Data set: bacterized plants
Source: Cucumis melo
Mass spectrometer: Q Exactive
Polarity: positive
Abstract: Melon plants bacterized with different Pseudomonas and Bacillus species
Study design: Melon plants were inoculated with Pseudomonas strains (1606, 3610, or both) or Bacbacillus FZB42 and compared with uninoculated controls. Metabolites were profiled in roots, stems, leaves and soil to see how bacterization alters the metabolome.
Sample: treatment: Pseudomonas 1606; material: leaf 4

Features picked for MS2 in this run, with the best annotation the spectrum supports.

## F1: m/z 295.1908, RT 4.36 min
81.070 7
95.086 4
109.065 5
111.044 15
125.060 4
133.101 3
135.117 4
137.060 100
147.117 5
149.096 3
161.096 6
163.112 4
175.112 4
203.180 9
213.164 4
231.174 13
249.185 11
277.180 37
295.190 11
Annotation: The ion is C17H27O4+.
Peaks: 81.070 C6H9+ | 95.086 C7H11+ | 109.065 C7H9O+ | 111.044 C6H7O2+ | 137.060 C8H9O2+ | 147.117 C11H15+ | 161.096 C11H13O+ | 163.112 C11H15O+ | 175.112 C12H15O+ | 203.180 C15H23+ (C2H4O4 lost) | 231.174 C16H23O+ (CH2O2 + H2O lost) | 249.185 C16H25O2+ (CH2O2 lost) | 277.180 C17H25O3+ (H2O lost) | 295.190 precursor

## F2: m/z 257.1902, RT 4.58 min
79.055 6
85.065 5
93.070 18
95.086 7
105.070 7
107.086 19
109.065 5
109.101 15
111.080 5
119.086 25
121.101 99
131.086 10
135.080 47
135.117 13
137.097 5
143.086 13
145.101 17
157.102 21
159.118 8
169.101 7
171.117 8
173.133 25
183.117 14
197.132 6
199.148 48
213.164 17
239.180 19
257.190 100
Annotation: The ion is C18H25O+. Class: Prenol lipids.
Peaks: 79.055 C6H7+ | 85.065 C5H9O+ | 93.070 C7H9+ | 95.086 C7H11+ | 105.070 C8H9+ | 107.086 C8H11+ | 109.065 C7H9O+ | 109.101 C8H13+ | 111.080 C7H11O+ | 119.086 C9H11+ | 121.101 C9H13+ | 131.086 C10H11+ | 135.080 C9H11O+ | 135.117 C10H15+ | 137.097 C9H13O+ | 143.086 C11H11+ | 145.101 C11H13+ | 157.102 C12H13+ | 159.118 C12H15+ (C6H10O lost) | 169.101 C13H13+ (C5H12O lost) | 171.117 C13H15+ (C5H10O lost) | 173.133 C13H17+ (C5H8O lost) | 183.117 C14H15+ (C4H10O lost) | 197.132 C15H17+ (C3H8O lost) | 199.148 C15H19+ (C3H6O lost) | 213.164 C16H21+ (C2H4O lost) | 239.180 C18H23+ (H2O lost) | 257.190 precursor

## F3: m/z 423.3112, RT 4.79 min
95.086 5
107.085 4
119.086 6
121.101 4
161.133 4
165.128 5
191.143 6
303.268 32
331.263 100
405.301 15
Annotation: The ion is C25H43O5+.
Peaks: 95.086 C7H11+ | 107.085 C8H11+ | 119.086 C9H11+ | 121.101 C9H13+ | 165.128 C11H17O+ | 191.143 C13H19O+ | 303.268 C21H35O+ | 331.263 C22H35O2+ (C3H8O3 lost) | 405.301 C25H41O4+ (H2O lost)

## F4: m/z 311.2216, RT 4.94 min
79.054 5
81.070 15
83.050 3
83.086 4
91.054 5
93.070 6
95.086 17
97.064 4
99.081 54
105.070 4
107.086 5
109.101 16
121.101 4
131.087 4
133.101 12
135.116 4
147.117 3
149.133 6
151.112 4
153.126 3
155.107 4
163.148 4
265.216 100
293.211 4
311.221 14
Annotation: Likely formula C18H30O4 ([M+H]+, ion C18H31O4+).
Peaks: 79.054 C6H7+ | 81.070 C6H9+ | 91.054 C7H7+ | 93.070 C7H9+ | 95.086 C7H11+ | 99.081 C6H11O+ | 107.086 C8H11+ | 109.101 C8H13+ | 121.101 C9H13+ | 131.087 C10H11+ | 133.101 C10H13+ | 149.133 C11H17+ | 151.112 C10H15O+ | 155.107 C9H15O2+ | 265.216 C17H29O2+ (CH2O2 lost) | 293.211 C18H29O3+ (H2O lost) | 311.221 precursor

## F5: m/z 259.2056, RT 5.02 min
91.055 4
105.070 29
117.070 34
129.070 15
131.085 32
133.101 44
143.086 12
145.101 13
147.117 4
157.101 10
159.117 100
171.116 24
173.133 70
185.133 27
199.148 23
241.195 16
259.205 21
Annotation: The ion is C18H27O+. Class: Fatty Acyls.
Peaks: 91.055 C7H7+ | 105.070 C8H9+ | 117.070 C9H9+ | 129.070 C10H9+ | 131.085 C10H11+ | 133.101 C10H13+ | 143.086 C11H11+ | 145.101 C11H13+ | 147.117 C11H15+ | 157.101 C12H13+ | 159.117 C12H15+ | 171.116 C13H15+ (C5H12O lost) | 173.133 C13H17+ (C5H10O lost) | 185.133 C14H17+ (C4H10O lost) | 199.148 C15H19+ (C3H8O lost) | 241.195 C18H25+ (H2O lost) | 259.205 precursor

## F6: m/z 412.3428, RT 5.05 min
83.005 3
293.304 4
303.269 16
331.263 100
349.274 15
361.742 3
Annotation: Likely formula C24H42O4 ([M+NH4]+, ion C24H46NO4+).
Peaks: 303.269 C21H35O+ | 331.263 C22H35O2+ (C2H11NO2 lost) | 349.274 C22H37O3+ (C2H9NO lost)

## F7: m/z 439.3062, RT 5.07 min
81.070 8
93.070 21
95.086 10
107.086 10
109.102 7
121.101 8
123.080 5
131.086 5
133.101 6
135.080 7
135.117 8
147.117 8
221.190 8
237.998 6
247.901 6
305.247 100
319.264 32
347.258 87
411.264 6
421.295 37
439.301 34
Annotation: The ion is C25H43O6+.
Peaks: 81.070 C6H9+ | 93.070 C7H9+ | 95.086 C7H11+ | 107.086 C8H11+ | 109.102 C8H13+ | 121.101 C9H13+ | 123.080 C8H11O+ | 131.086 C10H11+ | 133.101 C10H13+ | 135.080 C9H11O+ | 135.117 C10H15+ | 147.117 C11H15+ | 221.190 C15H25O+ | 305.247 C20H33O2+ | 319.264 C21H35O2+ | 347.258 C22H35O3+ (C3H8O3 lost) | 421.295 C25H41O5+ (H2O lost) | 439.301 precursor

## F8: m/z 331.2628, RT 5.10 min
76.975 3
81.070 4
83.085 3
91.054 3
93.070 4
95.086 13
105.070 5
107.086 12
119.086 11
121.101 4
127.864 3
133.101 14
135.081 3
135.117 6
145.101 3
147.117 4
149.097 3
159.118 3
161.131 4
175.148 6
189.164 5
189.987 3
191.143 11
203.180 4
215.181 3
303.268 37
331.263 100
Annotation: The ion is C22H35O2+.
Peaks: 81.070 C6H9+ | 83.085 C6H11+ | 91.054 C7H7+ | 93.070 C7H9+ | 95.086 C7H11+ | 105.070 C8H9+ | 107.086 C8H11+ | 119.086 C9H11+ | 121.101 C9H13+ | 133.101 C10H13+ | 135.081 C9H11O+ | 135.117 C10H15+ | 145.101 C11H13+ | 147.117 C11H15+ | 159.118 C12H15+ | 175.148 C13H19+ | 189.164 C14H21+ | 191.143 C13H19O+ | 203.180 C15H23+ | 303.268 C21H35O+ (CO lost) | 331.263 precursor

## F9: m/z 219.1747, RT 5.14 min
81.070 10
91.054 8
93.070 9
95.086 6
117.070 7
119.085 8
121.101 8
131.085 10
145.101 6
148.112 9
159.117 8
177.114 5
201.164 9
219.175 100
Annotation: The ion is C15H23O+.
Peaks: 81.070 C6H9+ | 91.054 C7H7+ | 93.070 C7H9+ | 95.086 C7H11+ | 117.070 C9H9+ | 119.085 C9H11+ | 121.101 C9H13+ (C6H10O lost) | 131.085 C10H11+ (C5H12O lost) | 145.101 C11H13+ (C4H10O lost) | 159.117 C12H15+ (C3H8O lost) | 201.164 C15H21+ (H2O lost) | 219.175 precursor

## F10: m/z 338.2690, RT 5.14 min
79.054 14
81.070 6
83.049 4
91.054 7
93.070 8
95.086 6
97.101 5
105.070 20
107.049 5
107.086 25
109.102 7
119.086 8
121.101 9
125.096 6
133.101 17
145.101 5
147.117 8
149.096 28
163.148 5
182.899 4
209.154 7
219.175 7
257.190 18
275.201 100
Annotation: The ion is C20H36NO3+.
Peaks: 79.054 C6H7+ | 81.070 C6H9+ | 83.049 C5H7O+ | 91.054 C7H7+ | 93.070 C7H9+ | 95.086 C7H11+ | 97.101 C7H13+ | 105.070 C8H9+ | 107.049 C7H7O+ | 107.086 C8H11+ | 109.102 C8H13+ | 119.086 C9H11+ | 121.101 C9H13+ | 125.096 C8H13O+ | 133.101 C10H13+ | 145.101 C11H13+ | 147.117 C11H15+ | 149.096 C10H13O+ | 163.148 C12H19+ | 209.154 C13H21O2+ | 219.175 C15H23O+ | 257.190 C18H25O+ (C2H11NO2 lost) | 275.201 C18H27O2+ (C2H9NO lost)

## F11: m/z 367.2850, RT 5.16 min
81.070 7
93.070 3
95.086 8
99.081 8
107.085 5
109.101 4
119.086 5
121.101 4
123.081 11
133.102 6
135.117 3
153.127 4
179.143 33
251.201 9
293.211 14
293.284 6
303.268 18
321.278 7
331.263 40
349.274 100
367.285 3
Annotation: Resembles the [M+H]+ spectrum of FA 18:2;O (m/z 297.2424); the precursor differs by +C4H6O. Ion C22H39O4+, neutral C22H38O4. Treat the relationship as a lead only.
Peaks: 81.070 C6H9+ | 93.070 C7H9+ | 95.086 C7H11+ | 99.081 C6H11O+ | 107.085 C8H11+ | 109.101 C8H13+ | 119.086 C9H11+ | 121.101 C9H13+ | 133.102 C10H13+ | 135.117 C10H15+ | 153.127 C10H17O+ | 179.143 C12H19O+ | 251.201 C16H27O2+ | 293.211 C18H29O3+ (C4H10O lost) | 303.268 C21H35O+ (CH2O2 + H2O lost) | 321.278 C21H37O2+ (CH2O2 lost) | 331.263 C22H35O2+ (2 H2O lost) | 349.274 C22H37O3+ (H2O lost) | 367.285 precursor

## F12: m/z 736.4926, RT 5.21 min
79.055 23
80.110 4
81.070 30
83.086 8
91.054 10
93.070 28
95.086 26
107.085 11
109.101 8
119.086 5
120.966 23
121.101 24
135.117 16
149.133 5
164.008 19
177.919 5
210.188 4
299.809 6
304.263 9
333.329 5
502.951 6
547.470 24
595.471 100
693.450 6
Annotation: The ion is C41H71NO8P+. Class: Glycerophospholipids.
Peaks: 79.055 C6H7+ | 81.070 C6H9+ | 83.086 C6H11+ | 91.054 C7H7+ | 93.070 C7H9+ | 95.086 C7H11+ | 107.085 C8H11+ | 109.101 C8H13+ | 119.086 C9H11+ | 121.101 C9H13+ | 135.117 C10H15+ | 149.133 C11H17+ | 304.263 C20H34NO+ | 547.470 C35H63O4+ | 595.471 C39H63O4+ | 693.450 C39H66O8P+ (C2H5N lost)

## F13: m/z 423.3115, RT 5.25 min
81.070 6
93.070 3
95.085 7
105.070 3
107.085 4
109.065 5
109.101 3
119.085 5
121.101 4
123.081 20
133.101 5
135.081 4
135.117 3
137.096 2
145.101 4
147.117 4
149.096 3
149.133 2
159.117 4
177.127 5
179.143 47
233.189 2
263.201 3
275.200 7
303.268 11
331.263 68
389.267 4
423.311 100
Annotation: The ion is C25H43O5+.
Peaks: 81.070 C6H9+ | 93.070 C7H9+ | 95.085 C7H11+ | 105.070 C8H9+ | 107.085 C8H11+ | 109.065 C7H9O+ | 109.101 C8H13+ | 119.085 C9H11+ | 121.101 C9H13+ | 123.081 C8H11O+ | 133.101 C10H13+ | 135.081 C9H11O+ | 135.117 C10H15+ | 145.101 C11H13+ | 147.117 C11H15+ | 149.096 C10H13O+ | 159.117 C12H15+ | 177.127 C12H17O+ | 179.143 C12H19O+ | 275.200 C18H27O2+ | 303.268 C21H35O+ | 331.263 C22H35O2+ (C3H8O3 lost) | 423.311 precursor

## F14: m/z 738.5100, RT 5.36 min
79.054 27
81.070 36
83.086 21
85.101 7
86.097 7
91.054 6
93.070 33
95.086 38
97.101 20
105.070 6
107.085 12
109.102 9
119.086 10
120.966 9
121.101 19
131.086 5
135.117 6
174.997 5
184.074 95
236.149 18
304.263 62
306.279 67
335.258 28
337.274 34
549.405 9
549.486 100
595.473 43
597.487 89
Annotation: The ion is C41H73NO8P+. Class: Glycerophospholipids.
Peaks: 79.054 C6H7+ | 81.070 C6H9+ | 83.086 C6H11+ | 85.101 C6H13+ | 86.097 C5H12N+ | 91.054 C7H7+ | 93.070 C7H9+ | 95.086 C7H11+ | 97.101 C7H13+ | 105.070 C8H9+ | 107.085 C8H11+ | 109.102 C8H13+ | 119.086 C9H11+ | 121.101 C9H13+ | 131.086 C10H11+ | 135.117 C10H15+ | 184.074 C5H15NO4P+ | 236.149 C10H22NO5+ | 304.263 C20H34NO+ | 306.279 C20H36NO+ | 335.258 C21H35O3+ | 337.274 C21H37O3+ | 549.486 C35H65O4+ | 595.473 C39H63O4+ | 597.487 C39H65O4+

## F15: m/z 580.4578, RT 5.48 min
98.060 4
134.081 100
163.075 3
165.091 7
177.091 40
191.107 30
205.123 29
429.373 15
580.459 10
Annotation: The ion is C34H62NO6+.
Peaks: 98.060 C5H8NO+ | 134.081 C5H12NO3+ | 165.091 C10H13O2+ | 177.091 C11H13O2+ | 191.107 C12H15O2+ | 205.123 C13H17O2+ | 429.373 C29H49O2+ | 580.459 precursor

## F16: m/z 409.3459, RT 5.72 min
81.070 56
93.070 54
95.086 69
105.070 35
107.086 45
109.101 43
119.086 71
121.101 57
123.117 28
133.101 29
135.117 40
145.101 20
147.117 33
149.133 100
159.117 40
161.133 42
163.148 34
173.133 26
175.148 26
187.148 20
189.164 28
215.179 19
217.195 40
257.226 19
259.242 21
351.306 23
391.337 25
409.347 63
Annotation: The ion is C29H45O+.
Peaks: 81.070 C6H9+ | 93.070 C7H9+ | 95.086 C7H11+ | 105.070 C8H9+ | 107.086 C8H11+ | 109.101 C8H13+ | 119.086 C9H11+ | 121.101 C9H13+ | 123.117 C9H15+ | 133.101 C10H13+ | 135.117 C10H15+ | 145.101 C11H13+ | 147.117 C11H15+ | 149.133 C11H17+ | 159.117 C12H15+ | 161.133 C12H17+ | 163.148 C12H19+ | 173.133 C13H17+ | 175.148 C13H19+ | 187.148 C14H19+ | 189.164 C14H21+ | 215.179 C16H23+ | 217.195 C16H25+ | 257.226 C19H29+ | 259.242 C19H31+ | 351.306 C26H39+ (C3H6O lost) | 391.337 C29H43+ (H2O lost) | 409.347 precursor

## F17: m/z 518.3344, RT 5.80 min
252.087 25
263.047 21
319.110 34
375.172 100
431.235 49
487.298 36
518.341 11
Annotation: No annotation.

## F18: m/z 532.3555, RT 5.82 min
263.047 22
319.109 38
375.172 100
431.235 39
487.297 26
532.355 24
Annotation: Ion C31H51NO4P+; neutral C31H50NO4P, RDBE 8; structure open.
Peaks: 263.047 C13H12O4P+ | 319.109 C17H20O4P+ | 375.172 C21H28O4P+ | 431.235 C25H36O4P+ | 487.297 C29H44O4P+ (C2H7N lost) | 532.355 precursor

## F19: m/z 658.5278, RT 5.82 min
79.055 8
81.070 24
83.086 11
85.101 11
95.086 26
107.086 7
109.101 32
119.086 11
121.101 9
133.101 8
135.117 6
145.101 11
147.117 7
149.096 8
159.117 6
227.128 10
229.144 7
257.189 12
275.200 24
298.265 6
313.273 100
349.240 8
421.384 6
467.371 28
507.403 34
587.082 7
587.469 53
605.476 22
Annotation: Likely formula C37H68O8 ([M+NH4]+, ion C37H72NO8+).
Peaks: 79.055 C6H7+ | 81.070 C6H9+ | 83.086 C6H11+ | 85.101 C6H13+ | 95.086 C7H11+ | 107.086 C8H11+ | 109.101 C8H13+ | 119.086 C9H11+ | 121.101 C9H13+ | 133.101 C10H13+ | 135.117 C10H15+ | 145.101 C11H13+ | 147.117 C11H15+ | 149.096 C10H13O+ | 159.117 C12H15+ | 227.128 C12H19O4+ | 229.144 C12H21O4+ | 257.189 C18H25O+ | 275.200 C18H27O2+ | 313.273 C19H37O3+ | 467.371 C28H51O5+ | 587.469 C37H63O5+ (H9NO3 lost) | 605.476 C37H65O6+ (2 H2O + NH3 lost)

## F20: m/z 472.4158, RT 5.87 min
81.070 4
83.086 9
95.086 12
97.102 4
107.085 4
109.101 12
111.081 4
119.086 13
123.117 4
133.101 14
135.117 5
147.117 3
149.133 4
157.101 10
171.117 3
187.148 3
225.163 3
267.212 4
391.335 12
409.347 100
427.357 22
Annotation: Tentative composition C31H54NO2+.
Peaks: 83.086 C6H11+ | 95.086 C7H11+ | 107.085 C8H11+ | 109.101 C8H13+ | 111.081 C7H11O+ | 119.086 C9H11+ | 123.117 C9H15+ | 133.101 C10H13+ | 135.117 C10H15+ | 149.133 C11H17+ | 157.101 C12H13+ | 391.335 C29H43+ (C2H11NO2 lost) | 409.347 C29H45O+ (C2H9NO lost) | 427.357 C29H47O2+ (C2H7N lost)

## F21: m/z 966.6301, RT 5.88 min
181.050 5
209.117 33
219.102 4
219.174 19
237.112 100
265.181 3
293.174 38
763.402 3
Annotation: No confident match or formula.

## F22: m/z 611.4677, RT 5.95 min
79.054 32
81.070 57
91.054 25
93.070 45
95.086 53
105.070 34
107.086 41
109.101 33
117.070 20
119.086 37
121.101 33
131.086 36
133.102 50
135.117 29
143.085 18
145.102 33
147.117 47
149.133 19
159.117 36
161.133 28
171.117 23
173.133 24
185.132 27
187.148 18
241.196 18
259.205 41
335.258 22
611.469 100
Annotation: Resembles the [M+H]+ spectrum of DG 36:6 (m/z 613.4827); the precursor differs by -H2. Ion C39H63O5+, neutral C39H62O5. Suggests two fewer hydrogens (one more ring or double bond). The link is tentative.
Peaks: 79.054 C6H7+ | 81.070 C6H9+ | 91.054 C7H7+ | 93.070 C7H9+ | 95.086 C7H11+ | 105.070 C8H9+ | 107.086 C8H11+ | 109.101 C8H13+ | 117.070 C9H9+ | 119.086 C9H11+ | 121.101 C9H13+ | 131.086 C10H11+ | 133.102 C10H13+ | 135.117 C10H15+ | 143.085 C11H11+ | 145.102 C11H13+ | 147.117 C11H15+ | 149.133 C11H17+ | 159.117 C12H15+ | 161.133 C12H17+ | 171.117 C13H15+ | 173.133 C13H17+ | 185.132 C14H17+ | 187.148 C14H19+ | 259.205 C18H27O+ | 335.258 C21H35O3+ | 611.469 precursor
